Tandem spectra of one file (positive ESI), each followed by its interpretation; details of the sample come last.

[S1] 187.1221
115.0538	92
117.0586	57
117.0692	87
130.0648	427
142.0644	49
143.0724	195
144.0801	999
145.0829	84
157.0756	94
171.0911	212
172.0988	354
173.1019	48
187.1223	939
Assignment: Ion C12H15N2+, likely [M+H]+ of C12H14N2; structure open. (p = 0.95). Elutes at 250 s.
Peak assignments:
  115.0538 = C9H7+
  117.0692 = C9H9+
  130.0648 = C9H8N+
  142.0644 = C10H8N+
  143.0724 = C10H9N+•
  144.0801 = C10H10N+
  157.0756 = C10H9N2+
  171.0911 = C11H11N2+
  172.0988 = C11H12N2+•
  187.1223 = C12H15N2+ precursor

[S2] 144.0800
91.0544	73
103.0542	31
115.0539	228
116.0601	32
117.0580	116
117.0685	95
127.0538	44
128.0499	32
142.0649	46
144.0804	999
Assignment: The ion is C10H10N+. Likely class: Indoles and derivatives. Possibly formed in the source. (p = 1.00). Elutes at 257 s.
Peak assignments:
  91.0544 = C7H7+
  103.0542 = C8H7+
  115.0539 = C9H7+
  117.0685 = C9H9+
  127.0538 = C10H7+
  128.0499 = C9H6N+
  144.0804 = C10H10N+ precursor

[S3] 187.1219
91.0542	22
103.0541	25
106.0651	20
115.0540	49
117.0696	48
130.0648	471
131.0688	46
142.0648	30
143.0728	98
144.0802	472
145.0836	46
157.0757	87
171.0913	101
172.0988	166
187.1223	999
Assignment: Ion C12H15N2+, likely [M+H]+ of C12H14N2; structure open. (p = 0.95). Elutes at 230 s.
Peak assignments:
  91.0542 = C7H7+
  103.0541 = C8H7+
  106.0651 = C7H8N+
  115.0540 = C9H7+
  117.0696 = C9H9+
  130.0648 = C9H8N+
  142.0648 = C10H8N+
  143.0728 = C10H9N+•
  144.0802 = C10H10N+
  157.0757 = C10H9N2+
  171.0913 = C11H11N2+
  172.0988 = C11H12N2+•
  187.1223 = C12H15N2+ precursor

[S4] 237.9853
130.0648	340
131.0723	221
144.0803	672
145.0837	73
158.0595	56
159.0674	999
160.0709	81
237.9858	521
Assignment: Ion C10H9BrNO+, likely [M+H]+ of C10H8BrNO; structure open. Likely class: Quinolines and derivatives. (p = 1.00). Elutes at 248 s.
Chance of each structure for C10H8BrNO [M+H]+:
  Tilbroquinol, Cc1cc(Br)c(O)c2ncccc12 0.27
  2-(bromomethyl)-1H-quinolin-4-one, O=c1cc(CBr)[nH]c2ccccc12 0.12
  none of these 0.61
Peak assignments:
  130.0648 = C9H8N+
  131.0723 = C9H9N+•
  158.0595 = C10H8NO+
  159.0674 = C10H9NO+•
  237.9858 = C10H9BrNO+ precursor

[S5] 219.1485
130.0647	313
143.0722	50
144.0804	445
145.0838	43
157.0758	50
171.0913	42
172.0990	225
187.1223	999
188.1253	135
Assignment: Ion C13H19N2O+, likely [M+H]+ of C13H18N2O; structure open. Likely class: Indoles and derivatives. (p = 0.97). Elutes at 243 s.
Chance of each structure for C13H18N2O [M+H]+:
  COC(CN(C)C)c1c[nH]c2ccccc12 (in silico) 0.16
  none of these 0.84
Peak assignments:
  130.0647 = C9H8N+
  144.0804 = C10H10N+
  157.0758 = C10H9N2+
  171.0913 = C11H11N2+
  172.0990 = C11H12N2+•
  187.1223 = C12H15N2+

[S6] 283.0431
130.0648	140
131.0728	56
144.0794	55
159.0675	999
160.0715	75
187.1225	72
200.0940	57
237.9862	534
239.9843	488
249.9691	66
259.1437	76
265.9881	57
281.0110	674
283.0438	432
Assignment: Ion C12H16BrN2O+, likely [M+H]+ of C12H15BrN2O; structure open. Likely class: Indoles and derivatives. (p = 0.96). Elutes at 276 s.
Peak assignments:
  130.0648 = C9H8N+
  144.0794 = C10H10N+
  159.0675 = C10H9NO+•
  187.1225 = C12H15N2+
  237.9862 = C10H9BrNO+
  283.0438 = C12H16BrN2O+ precursor

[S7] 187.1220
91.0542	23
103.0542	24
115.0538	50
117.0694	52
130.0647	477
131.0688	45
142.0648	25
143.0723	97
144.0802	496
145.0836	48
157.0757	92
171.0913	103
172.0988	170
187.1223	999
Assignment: Ion C12H15N2+, likely [M+H]+ of C12H14N2; structure open. (p = 0.95). Elutes at 231 s.
Peak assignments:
  91.0542 = C7H7+
  103.0542 = C8H7+
  115.0538 = C9H7+
  117.0694 = C9H9+
  130.0647 = C9H8N+
  142.0648 = C10H8N+
  143.0723 = C10H9N+•
  144.0802 = C10H10N+
  157.0757 = C10H9N2+
  171.0913 = C11H11N2+
  172.0988 = C11H12N2+•
  187.1223 = C12H15N2+ precursor

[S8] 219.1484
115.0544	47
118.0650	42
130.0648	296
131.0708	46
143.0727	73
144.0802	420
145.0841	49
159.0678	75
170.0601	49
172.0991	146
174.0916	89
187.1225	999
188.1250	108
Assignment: Ion C13H19N2O+, likely [M+H]+ of C13H18N2O; structure open. Likely class: Indoles and derivatives. (p = 0.96). Elutes at 255 s.
Chance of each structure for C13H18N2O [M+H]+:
  COC(CN(C)C)c1c[nH]c2ccccc12 (in silico) 0.16
  none of these 0.84
Peak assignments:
  115.0544 = C9H7+
  118.0650 = C8H8N+
  130.0648 = C9H8N+
  144.0802 = C10H10N+
  172.0991 = C11H12N2+•
  174.0916 = C11H12NO+
  187.1225 = C12H15N2+

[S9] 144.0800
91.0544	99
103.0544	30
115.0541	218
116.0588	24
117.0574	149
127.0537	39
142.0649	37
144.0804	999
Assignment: The ion is C10H10N+. Likely class: Indoles and derivatives. (p = 1.00). Elutes at 255 s.
Peak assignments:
  91.0544 = C7H7+
  103.0544 = C8H7+
  115.0541 = C9H7+
  117.0574 = C8H7N+•
  127.0537 = C10H7+
  144.0804 = C10H10N+ precursor

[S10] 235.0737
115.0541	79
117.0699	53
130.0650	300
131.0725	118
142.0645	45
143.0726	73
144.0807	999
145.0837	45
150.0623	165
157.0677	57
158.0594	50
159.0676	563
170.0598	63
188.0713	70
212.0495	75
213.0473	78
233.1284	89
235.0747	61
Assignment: Level 4: C11H11ClN4 | [M+H]+. Elutes at 274 s.
Peak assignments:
  115.0541 = C9H7+
  117.0699 = C9H9+
  130.0650 = C9H8N+
  131.0725 = C9H9N+•
  142.0645 = C10H8N+
  144.0807 = C10H10N+
  235.0747 = C11H12ClN4+ precursor

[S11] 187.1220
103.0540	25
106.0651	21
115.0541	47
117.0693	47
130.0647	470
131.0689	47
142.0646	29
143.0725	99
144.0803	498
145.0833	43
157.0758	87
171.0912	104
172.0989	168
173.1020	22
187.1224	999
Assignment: Ion C12H15N2+, likely [M+H]+ of C12H14N2; structure open. (p = 0.95). Elutes at 233 s.
Peak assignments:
  103.0540 = C8H7+
  106.0651 = C7H8N+
  115.0541 = C9H7+
  117.0693 = C9H9+
  130.0647 = C9H8N+
  142.0646 = C10H8N+
  143.0725 = C10H9N+•
  144.0803 = C10H10N+
  157.0758 = C10H9N2+
  171.0912 = C11H11N2+
  172.0989 = C11H12N2+•
  187.1224 = C12H15N2+ precursor

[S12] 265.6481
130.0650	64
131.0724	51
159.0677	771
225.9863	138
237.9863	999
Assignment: Unknown. Elutes at 274 s.

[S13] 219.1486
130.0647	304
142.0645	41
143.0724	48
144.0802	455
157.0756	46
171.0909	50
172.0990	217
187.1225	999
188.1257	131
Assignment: Ion C13H19N2O+, likely [M+H]+ of C13H18N2O; structure open. Likely class: Indoles and derivatives. (p = 0.97). Elutes at 245 s.
Chance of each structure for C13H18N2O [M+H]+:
  COC(CN(C)C)c1c[nH]c2ccccc12 (in silico) 0.16
  none of these 0.84
Peak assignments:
  130.0647 = C9H8N+
  142.0645 = C10H8N+
  144.0802 = C10H10N+
  157.0756 = C10H9N2+
  171.0909 = C11H11N2+
  172.0990 = C11H12N2+•
  187.1225 = C12H15N2+

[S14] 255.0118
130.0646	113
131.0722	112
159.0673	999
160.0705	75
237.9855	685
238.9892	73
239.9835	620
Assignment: Ion C10H12BrN2O+, likely [M+H]+ of C10H11BrN2O; structure open. Likely class: Indoles and derivatives. (p = 0.99). Elutes at 232 s.
Chance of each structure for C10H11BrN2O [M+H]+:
  NCCc1c[nH]c2cc(Br)c(O)cc12 (in silico) 0.14
  3-(2-aminoethyl)-4-bromo-1H-indol-5-ol, NCCc1c[nH]c2ccc(O)c(Br)c12 0.12
  3-(2-aminoethyl)-5-bromo-1H-indol-6-ol, NCCc1c[nH]c2cc(O)c(Br)cc12 (in silico) 0.03
  none of these 0.71
Peak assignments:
  130.0646 = C9H8N+
  131.0722 = C9H9N+•
  159.0673 = C10H9NO+•
  237.9855 = C10H9BrNO+

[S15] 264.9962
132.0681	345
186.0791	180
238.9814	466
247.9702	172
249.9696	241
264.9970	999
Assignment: No confident match or formula. Elutes at 234 s.

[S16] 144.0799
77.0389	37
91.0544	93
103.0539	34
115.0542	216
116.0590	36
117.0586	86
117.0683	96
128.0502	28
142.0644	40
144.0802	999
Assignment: The ion is C10H10N+. Likely class: Indoles and derivatives. (p = 1.00). Elutes at 225 s.
Peak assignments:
  77.0389 = C6H5+
  91.0544 = C7H7+
  103.0539 = C8H7+
  115.0542 = C9H7+
  144.0802 = C10H10N+ precursor

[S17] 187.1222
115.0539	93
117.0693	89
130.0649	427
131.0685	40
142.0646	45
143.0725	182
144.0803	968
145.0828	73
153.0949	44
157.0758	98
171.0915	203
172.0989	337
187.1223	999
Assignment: The ion is C12H15N2+. (p = 0.97). Elutes at 249 s.
Peak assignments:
  115.0539 = C9H7+
  117.0693 = C9H9+
  130.0649 = C9H8N+
  142.0646 = C10H8N+
  143.0725 = C10H9N+•
  144.0803 = C10H10N+
  157.0758 = C10H9N2+
  171.0915 = C11H11N2+
  172.0989 = C11H12N2+•
  187.1223 = C12H15N2+ precursor

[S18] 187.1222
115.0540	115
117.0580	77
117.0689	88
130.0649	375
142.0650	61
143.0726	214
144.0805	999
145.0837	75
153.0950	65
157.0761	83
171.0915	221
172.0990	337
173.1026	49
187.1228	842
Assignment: The ion is C12H15N2+. Possibly formed in the source. (p = 0.97). Elutes at 252 s.
Peak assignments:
  115.0540 = C9H7+
  117.0689 = C9H9+
  130.0649 = C9H8N+
  142.0650 = C10H8N+
  143.0726 = C10H9N+•
  144.0805 = C10H10N+
  157.0761 = C10H9N2+
  171.0915 = C11H11N2+
  172.0990 = C11H12N2+•
  187.1228 = C12H15N2+ precursor

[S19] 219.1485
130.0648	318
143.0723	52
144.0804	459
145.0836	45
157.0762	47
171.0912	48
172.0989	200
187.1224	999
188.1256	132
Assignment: Ion C13H19N2O+, likely [M+H]+ of C13H18N2O; structure open. Likely class: Indoles and derivatives. (p = 0.97). Elutes at 242 s.
Chance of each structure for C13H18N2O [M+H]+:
  COC(CN(C)C)c1c[nH]c2ccccc12 (in silico) 0.16
  none of these 0.84
Peak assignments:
  130.0648 = C9H8N+
  144.0804 = C10H10N+
  157.0762 = C10H9N2+
  171.0912 = C11H11N2+
  172.0989 = C11H12N2+•
  187.1224 = C12H15N2+

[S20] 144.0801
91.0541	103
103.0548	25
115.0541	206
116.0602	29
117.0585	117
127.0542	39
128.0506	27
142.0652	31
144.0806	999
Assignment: The ion is C10H10N+. Likely class: Indoles and derivatives. Possibly formed in the source. (p = 1.00). Elutes at 259 s.
Peak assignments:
  91.0541 = C7H7+
  103.0548 = C8H7+
  115.0541 = C9H7+
  127.0542 = C10H7+
  144.0806 = C10H10N+ precursor

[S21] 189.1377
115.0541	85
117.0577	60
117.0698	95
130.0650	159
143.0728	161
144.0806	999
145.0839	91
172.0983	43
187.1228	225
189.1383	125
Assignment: Ion C12H17N2+, likely [M+H]+ of C12H16N2; structure open. Likely class: Indoles and derivatives. (p = 0.99). Elutes at 276 s.
Peak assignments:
  115.0541 = C9H7+
  117.0698 = C9H9+
  130.0650 = C9H8N+
  143.0728 = C10H9N+•
  144.0806 = C10H10N+
  189.1383 = C12H17N2+ precursor

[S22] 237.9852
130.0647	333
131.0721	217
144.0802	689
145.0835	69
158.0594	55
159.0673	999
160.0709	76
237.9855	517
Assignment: Ion C10H9BrNO+, likely [M+H]+ of C10H8BrNO; structure open. Likely class: Quinolines and derivatives. (p = 1.00). Elutes at 250 s.
Chance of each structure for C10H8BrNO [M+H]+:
  Tilbroquinol, Cc1cc(Br)c(O)c2ncccc12 0.27
  2-(bromomethyl)-1H-quinolin-4-one, O=c1cc(CBr)[nH]c2ccccc12 0.12
  none of these 0.61
Peak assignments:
  130.0647 = C9H8N+
  131.0721 = C9H9N+•
  158.0594 = C10H8NO+
  159.0673 = C10H9NO+•
  237.9855 = C10H9BrNO+ precursor

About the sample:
Organism: Smenospongia (sponge)
Study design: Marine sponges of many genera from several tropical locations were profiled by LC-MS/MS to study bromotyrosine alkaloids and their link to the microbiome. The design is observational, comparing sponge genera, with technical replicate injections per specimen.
Setting: Florida Keys
Method: C18 reversed phase, positive ESI, Bruker ImpactII Qq-TOF
Material: frozen sponge tissue
Extract: dichloromethane-methanol (1:1)
Project: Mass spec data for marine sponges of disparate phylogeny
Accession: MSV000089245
